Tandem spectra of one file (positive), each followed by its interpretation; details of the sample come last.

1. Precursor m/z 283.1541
69.0336 36 C4H5O+
69.0700 15 C5H9+
81.0699 40 C6H9+
85.0648 13 C5H9O+
95.0856 11 C7H11+
99.0804 19 C6H11O+
109.1012 57 C8H13+
129.0545 14 C6H9O3+
137.0961 56 C9H13O+
141.0547 12 C7H9O3+
143.0339 17 C6H7O4+
155.0339 37 C7H7O4+
167.0703 14 C9H11O3+
173.0446 83 C7H9O5+
179.1067 12 C11H15O2+
181.0857 8 C10H13O3+
185.0808 44 C9H13O4+ (C6H10O lost)
187.0754 8 C12H11O2+ (C3H12O3 lost)
197.0807 9 C10H13O4+ (C5H10O lost)
205.0860 41 C12H13O3+ (C3H10O2 lost)
223.0751 15
223.0964 66 C12H15O4+ (C3H8O lost)
229.1219 8 C15H17O2+ (3 H2O lost)
247.1327 35 C15H19O3+ (2 H2O lost)
251.0702 44
265.1433 100 C15H21O4+ (H2O lost)
266.1468 9
283.1534 18 C15H23O5+ precursor
ID: Ion formula C15H23O5+; adduct and structure open. Elutes at 244 s.

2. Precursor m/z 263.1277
69.0336 80 C4H5O+
79.0542 4 C6H7+
83.0491 4 C5H7O+
107.0856 100 C8H11+
108.0889 4
135.0805 41 C9H11O+
147.0801 4 C10H11O+
175.0755 9 C11H11O2+ (C4H8O2 lost)
177.0910 21 C11H13O2+ (C4H6O2 lost)
193.0860 6 C11H13O3+ (C4H6O lost)
203.0703 89 C12H11O3+ (C3H8O lost)
203.1062 13 C13H15O2+ (C2H4O2 lost)
204.0736 7
217.1224 6 C14H17O2+ (CH2O2 lost)
221.0809 58 C12H13O4+ (C3H6 lost)
245.1169 10 C15H17O3+ (H2O lost)
ID: Ion formula C15H19O4+; adduct and structure open. Elutes at 240 s.

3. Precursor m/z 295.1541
59.0495 39 C3H7O+
69.0336 37 C4H5O+
73.0646 5 C4H9O+
83.0491 22 C5H7O+
93.0698 4 C7H9+
99.0440 94 C5H7O2+
107.0855 71 C8H11+
109.1013 51 C8H13+
131.0853 9 C10H11+
135.0805 44 C9H11O+
147.0802 4 C10H11O+
149.0963 28 C10H13O+
159.0806 21 C11H11O+
175.0757 17 C11H11O2+
177.0911 100 C11H13O2+
178.0942 7
187.0750 11
193.0858 8 C11H13O3+
203.0702 82
204.0734 8
205.0859 67 C12H13O3+ (C4H10O2 lost)
217.1216 8 C14H17O2+ (C2H6O3 lost)
219.1008 11 C13H15O3+ (C3H8O2 lost)
221.0809 67 C12H13O4+ (C4H10O lost)
223.0747 12
223.0961 21 C12H15O4+ (C4H8O lost)
235.0966 29 C13H15O4+ (C3H8O lost)
245.1174 26 C15H17O3+ (CH6O2 lost)
ID: Ion C16H23O5+, likely [M+H]+ of C16H22O5; structure open. Elutes at 226 s.

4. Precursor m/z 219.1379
69.0336 100 C4H5O+
81.0699 10 C6H9+
83.0491 11 C5H7O+
95.0491 9 C6H7O+
111.0441 6 C6H7O2+
119.0492 10 C8H7O+
135.0804 5 C9H11O+ (C5H8O lost)
141.0005 10
191.1432 10 C13H19O+ (CO lost)
219.1391 6 C14H19O2+ precursor
ID: Ion formula C14H19O2+; adduct and structure open. Elutes at 261 s.

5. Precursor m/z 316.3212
57.0703 4 C4H9+
58.0655 2 C3H8N+
60.0447 6 C2H6NO+
70.0652 3 C4H8N+
71.0855 4 C5H11+
75.0441 2 C3H7O2+
85.1012 2 C6H13+
88.0757 15 C4H10NO+
95.0853 2 C7H11+
106.0863 27 C4H12NO2+
107.0490 4
177.0551 1
177.0912 2
240.2686 4 C16H34N+ (C3H8O2 lost)
242.2845 15 C16H36N+ (C3H6O2 lost)
243.2875 2
255.2313 2
316.3210 100 C19H42NO2+ precursor
ID: Ion formula C19H42NO2+; adduct and structure open. Elutes at 247 s.

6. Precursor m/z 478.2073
73.0284 8 C3H5O2+
121.0649 6 C8H9O+
177.0907 4 C11H13O2+
193.0858 24 C11H13O3+
205.0858 16 C12H13O3+
298.1203 7
323.1638 6 C21H23O3+
351.1590 65 C22H23O4+
352.1631 7
364.1313 7
369.1694 45 C22H25O5+
370.1733 5
379.1539 100 C23H23O5+ (CH9NO4 lost)
380.1578 15
382.1417 8
397.1644 77 C23H25O6+ (CH7NO3 lost)
398.1655 9
425.1590 51 C24H25O7+ (2 H2O + NH3 lost)
426.1611 6
ID: Ion C24H32NO9+, likely [M+NH4]+ of C24H28O9; structure open. Elutes at 213 s.

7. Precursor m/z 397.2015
109.0649 5 C7H9O+
109.1012 25 C8H13+
121.1013 7 C9H13+
135.0804 6 C9H11O+
137.0961 100 C9H13O+
149.0963 14 C10H13O+
161.0957 7 C11H13O+
165.0909 26 C10H13O2+
173.0960 12 C12H13O+
177.0905 8 C11H13O2+
179.1062 5 C11H15O2+
189.0914 5 C12H13O2+
191.1069 5 C12H15O2+
219.1008 6 C13H15O3+
227.1065 8 C15H15O2+
231.1012 9 C14H15O3+
243.1014 9 C15H15O3+
261.1117 6 C15H17O4+
269.1168 15 C17H17O3+
270.1233 5
271.1316 11 C17H19O3+
287.1278 8 C17H19O4+
337.1789 14 C22H25O3+ (C2H4O2 lost)
351.1945 12 C23H27O3+ (CH2O2 lost)
361.1811 9 C24H25O3+ (2 H2O lost)
379.1907 49 C24H27O4+ (H2O lost)
380.1943 7
397.2016 12 C24H29O5+ precursor
ID: Tentative composition C24H29O5+. Elutes at 199 s.

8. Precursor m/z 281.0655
121.0285 14 C7H5O2+
133.0283 7 C8H5O2+
135.0441 12 C8H7O2+
137.0598 31 C8H9O2+
161.0233 26 C9H5O3+
163.0389 4 C9H7O3+
173.0235 6
175.0390 7 C10H7O3+
193.0496 45 C10H9O4+ (C3H4O3 lost)
203.0339 10 C11H7O4+ (C2H6O3 lost)
217.0132 21
219.0289 10 C11H7O5+ (C2H6O2 lost)
221.0444 100 C11H9O5+ (C2H4O2 lost)
222.0478 7
235.0249 4
235.0599 28 C12H11O5+ (CH2O2 lost)
249.0393 25 C12H9O6+ (CH4O lost)
263.0547 12 C13H11O6+ (H2O lost)
ID: Ion C13H13O7+, likely [M+H]+ of C13H12O7; structure open. Elutes at 192 s.

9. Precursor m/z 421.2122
69.0700 20 C5H9+
130.0652 55 C9H8N+
132.0808 17 C9H10N+
144.0811 6 C10H10N+
146.0602 6 C9H8NO+
148.0754 5 C9H10NO+
156.0808 20 C11H10N+
159.0916 72 C10H11N2+
168.0802 6 C12H10N+
170.0600 5 C11H8NO+
173.1075 14 C11H13N2+
187.0866 16 C11H11N2O+
188.0706 99 C11H10NO2+
198.1277 81 C14H16N+
199.1314 5
200.0703 16 C12H10NO2+
205.0972 16 C11H13N2O2+
210.1276 10 C15H16N+
217.0962 5 C12H13N2O2+
227.1541 8 C15H19N2+
244.1119 5 C18H14N+
256.1331 17 C16H18NO2+
291.1490 7 C19H19N2O+
307.1438 100 C19H19N2O2+
308.1467 8
319.1437 5 C20H19N2O2+
320.1262 5
375.2078 5 C24H27N2O2+ (CH2O2 lost)
ID: Ion C25H29N2O4+, likely [M+H]+ of C25H28N2O4; structure open. Class: Carboxylic acids and derivatives. Elutes at 207 s.

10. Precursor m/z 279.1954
67.0544 16 C5H7+
81.0699 14 C6H9+
95.0491 9 C6H7O+
95.0855 19 C7H11+
107.0856 13 C8H11+
109.0648 14 C7H9O+
109.1012 73 C8H13+
111.0805 11 C7H11O+
119.0856 13 C9H11+
123.0804 8 C8H11O+
127.0752 11 C7H11O2+
133.1013 11 C10H13+
135.1168 7 C10H15+
137.0962 100 C9H13O+
145.1013 10 C11H13+
147.1171 11 C11H15+
151.1118 51 C10H15O+
159.1169 16 C12H15+
161.1326 8 C12H17+
163.1116 11 C11H15O+
165.1274 9 C11H17O+
201.1640 8 C15H21+ (C2H6O3 lost)
215.1794 26 C16H23+ (CH2O2 + H2O lost)
225.1635 14 C17H21+ (3 H2O lost)
233.1899 18 C16H25O+ (CH2O2 lost)
243.1744 41 C17H23O+ (2 H2O lost)
261.1850 51 C17H25O2+ (H2O lost)
279.1952 16 C17H27O3+ precursor
ID: Ion formula C17H27O3+; adduct and structure open. Elutes at 178 s.

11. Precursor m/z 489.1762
121.0648 15 C8H9O+
123.0802 6 C8H11O+
139.0757 5 C8H11O2+
149.0596 4 C9H9O2+
159.0801 6 C11H11O+
175.0754 4 C11H11O2+
177.0911 10 C11H13O2+
187.0752 6 C12H11O2+
192.0780 11 C11H12O3+•
193.0860 51 C11H13O3+
205.0860 73 C12H13O3+
245.0802 6 C14H13O4+
259.0960 4 C15H15O4+
298.1189 7
323.1639 11 C21H23O3+
351.1588 35 C22H23O4+
364.1302 12 C22H20O5+•
367.1187 5 C21H19O6+
369.1695 32 C22H25O5+
379.1539 100 C23H23O5+
380.1577 13
382.1407 7
397.1646 25 C23H25O6+ (C2H4O4 lost)
425.1593 38 C24H25O7+ (CH2O2 + H2O lost)
426.1628 4
ID: Ion formula C25H29O10+; adduct and structure open. Elutes at 231 s.

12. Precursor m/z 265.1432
67.0544 14 C5H7+
69.0336 10 C4H5O+
81.0699 5 C6H9+
95.0491 7 C6H7O+
95.0855 6 C7H11+
109.1012 69 C8H13+
137.0961 100 C9H13O+
138.0994 5
139.0390 5 C7H7O3+
ID: Ion formula C15H21O4+; adduct and structure open. Elutes at 172 s.

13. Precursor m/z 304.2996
58.0654 16 C3H8N+
91.0543 49 C7H7+
118.0862 2
212.2374 39 C14H30N+ (C7H8 lost)
213.2406 3
304.2997 100 C21H38N+ precursor
ID: [M]+ of C21H38N: Benzododecinium, CCCCCCCCCCCC[N+](C)(C)Cc1ccccc1, or an isomer much like it. Class: Benzene and substituted derivatives. Elutes at 252 s.
Candidates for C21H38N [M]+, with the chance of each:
- Benzododecinium, CCCCCCCCCCCC[N+](C)(C)Cc1ccccc1: 0.96
- not listed: 0.04

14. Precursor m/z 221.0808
75.0441 17
107.0492 5 C7H7O+
115.0541 4 C9H7+
117.0698 7
121.0648 7 C8H9O+
133.0648 25 C9H9O+ (C3H4O3 lost)
137.0598 7 C8H9O2+ (C4H4O2 lost)
145.0648 7
159.0441 13 C10H7O2+ (C2H6O2 lost)
161.0597 89 C10H9O2+ (C2H4O2 lost)
162.0674 16 C10H10O2+•
167.0703 17
189.0546 100 C11H9O3+ (CH4O lost)
190.0582 7
221.0807 50 C12H13O4+ precursor
ID: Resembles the [M+H-H2O]+ spectrum of Sinapyl alcohol (COc1cc(C=CCO)cc(OC)c1O, m/z 193.0859); the precursor differs by +CO. That gives C12H13O4+. The link is tentative. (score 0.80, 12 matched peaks). Elutes at 183 s.

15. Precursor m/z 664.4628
57.0702 41 C4H9+
87.0442 14 C4H7O2+
89.0597 100 C4H9O2+
121.0649 16 C8H9O+
133.0860 46 C6H13O3+
147.0805 9 C10H11O+
165.0909 12 C10H13O2+
177.1127 7 C8H17O4+
233.1900 26 C16H25O+
277.2161 26 C18H29O2+
ID: Ion C34H66NO11+, likely [M+NH4]+ of C34H62O11; structure open. Elutes at 283 s.
Candidates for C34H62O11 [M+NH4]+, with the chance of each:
- Oxtoxynol-10, CC(C)(C)CC(C)(C)c1ccc(OCCOCCOCCOCCOCCOCCOCCOCCOCCOCCO)cc1: 0.48
- CCCCCCCCc1ccc(OCCOCCOCCOCCOCCOCCOCCOCCOCCOCCO)cc1: 0.10
- not listed: 0.42

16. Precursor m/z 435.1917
59.9559 5
69.0700 59 C5H9+
103.0540 4 C8H7+
107.0492 19 C7H7O+
131.0492 25 C9H7O+
146.0601 16 C9H8NO+
149.0476 9
150.0551 26 C8H8NO2+
162.0550 81 C9H8NO2+
173.0711 36 C10H9N2O+
174.0545 11 C10H8NO2+
191.0817 36 C10H11N2O2+
203.0811 5 C11H11N2O2+
214.1219 5 C14H16NO+
216.1020 5 C13H14NO2+
217.0608 6 C11H9N2O3+
219.0765 4 C11H11N2O3+
242.1168 8 C15H16NO2+
259.1452 8 C15H19N2O2+
321.1236 8 C19H17N2O3+
349.1183 100 C20H17N2O4+ (C5H10O lost)
350.1201 9
361.1179 5 C21H17N2O4+ (C4H10O lost)
ID: Ion formula C25H27N2O5+; adduct and structure open. Class: Carboxylic acids and derivatives. Elutes at 215 s.

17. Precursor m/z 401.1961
97.0648 52 C6H9O+
109.1013 6 C8H13+
117.0699 9 C9H9+
133.1013 6 C10H13+
149.0965 6 C10H13O+
177.0548 9 C10H9O3+
177.0916 6 C11H13O2+
189.0909 14 C12H13O2+
203.1069 15 C13H15O2+
205.0862 12 C12H13O3+
207.1015 59 C12H15O3+
219.1016 6 C13H15O3+
229.0856 12 C14H13O3+
243.1015 21 C15H15O3+
247.0964 100 C14H15O4+
248.0997 6
257.0807 47 C15H13O4+
257.1166 8 C16H17O3+
275.0912 58 C15H15O5+
293.1017 82 C15H17O6+
294.1051 5
321.1479 6 C21H21O3+ (C2H8O3 lost)
337.1801 5 C22H25O3+ (CH2O2 + H2O lost)
339.1588 16 C21H23O4+ (C2H6O2 lost)
341.1750 5 C21H25O4+ (C2H4O2 lost)
347.1644 5 C23H23O3+ (3 H2O lost)
365.1754 7 C23H25O4+ (2 H2O lost)
383.1841 5 C23H27O5+ (H2O lost)
ID: Tentative composition C23H29O6+. Elutes at 174 s.

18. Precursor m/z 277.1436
59.0495 15 C3H7O+
67.0544 9 C5H7+
69.0336 16 C4H5O+
73.0648 8 C4H9O+
79.0543 5 C6H7+
83.0491 12 C5H7O+
93.0699 5 C7H9+
99.0440 80 C5H7O2+
107.0855 63 C8H11+
109.1012 100 C8H13+
110.1045 4
121.0648 5 C8H9O+
131.0856 12 C10H11+
135.0805 35 C9H11O+
147.0807 5 C10H11O+
149.0962 19 C10H13O+
159.0805 19 C11H11O+
175.0755 8 C11H11O2+
177.0910 67 C11H13O2+
178.0942 5
187.0753 10 C12H11O2+ (C4H10O2 lost)
203.0703 25 C12H11O3+ (C4H10O lost)
205.0860 25 C12H13O3+ (C4H8O lost)
221.0807 13 C12H13O4+ (C4H8 lost)
223.0965 12 C12H15O4+ (C4H6 lost)
ID: Ion formula C16H21O4+; adduct and structure open. Elutes at 224 s.

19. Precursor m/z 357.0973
107.0491 20 C7H7O+ hydroxybenzyl
121.0284 28 C7H5O2+
131.0491 12 C9H7O+
159.0440 21 C10H7O2+
175.0390 8 C10H7O3+
203.0338 32 C11H7O4+
217.0496 4
219.0289 7 C11H7O5+
223.0752 30 C15H11O2+
224.0827 22 C15H12O2+•
225.0904 7 C15H13O2+
235.0752 30 C16H11O2+
236.0812 4
251.0703 100 C16H11O3+
252.0751 17
253.0849 7
263.0701 20 C17H11O3+ (C2H6O4 lost)
279.0652 24 C17H11O4+ (C2H6O3 lost)
297.0756 10
339.1220 7
ID: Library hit: Butyrolactone II; C19H16O7; [M+H]+; COC(=O)C1(Cc2ccc(O)cc2)OC(=O)C(O)=C1c1ccc(O)cc1. Regioisomers cannot be ruled out by MS2. Elutes at 200 s.

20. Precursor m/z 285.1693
55.0183 4 C3H3O+
55.0546 34 C4H7+
57.0338 6 C3H5O+
67.0544 27 C5H7+
69.0336 57 C4H5O+
69.0700 23 C5H9+
79.0543 16 C6H7+
81.0335 8 C5H5O+
81.0699 20 C6H9+
83.0491 6 C5H7O+
83.0855 11 C6H11+
87.0441 5 C4H7O2+
93.0699 4 C7H9+
97.1012 76 C7H13+
107.0855 21 C8H11+
121.1012 11 C9H13+
125.0961 61 C8H13O+
143.0703 100 C7H11O3+
144.0738 4
193.1222 6 C12H17O2+ (C3H8O3 lost)
ID: Ion formula C15H25O5+; adduct and structure open. Elutes at 177 s.

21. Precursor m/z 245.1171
69.0336 48 C4H5O+
79.0542 7 C6H7+
107.0855 100 C8H11+
108.0888 4
135.0804 24 C9H11O+
175.0756 6 C11H11O2+ (C4H6O lost)
177.0911 8 C11H13O2+ (C4H4O lost)
203.0702 77 C12H11O3+ (C3H6 lost)
203.1062 11 C13H15O2+ (C2H2O lost)
204.0736 6
221.0807 26
245.1171 31 C15H17O3+ precursor
ID: Ion formula C15H17O3+; adduct and structure open. Elutes at 239 s.

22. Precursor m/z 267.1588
55.0546 30 C4H7+
67.0544 21 C5H7+
69.0336 50 C4H5O+
69.0700 18 C5H9+
79.0543 12 C6H7+
81.0699 17 C6H9+
83.0491 4 C5H7O+
83.0856 7 C6H11+
97.1012 59 C7H13+
107.0855 14 C8H11+
125.0962 34 C8H13O+
143.0704 100 C7H11O3+
ID: Ion formula C15H23O4+; adduct and structure open. Elutes at 177 s.

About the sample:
Organism or sample type: Aspergillus sp.
MS platform: LTQ Orbitrap XL
Study design: Aspergillus sp. MEXU 27854, a marine-facultative fungus from sandy intertidal soil, was studied for its secondary metabolites and biosynthetic gene clusters. Crude extract and isolated pure compounds were analysed by LC-MS/MS and molecular networking, together with genome mining.
Strain: MEXU 27854
Genome: JAGMTT000000000
Dataset: Acapulco Bay Aspergillus sp ACA9 for publication
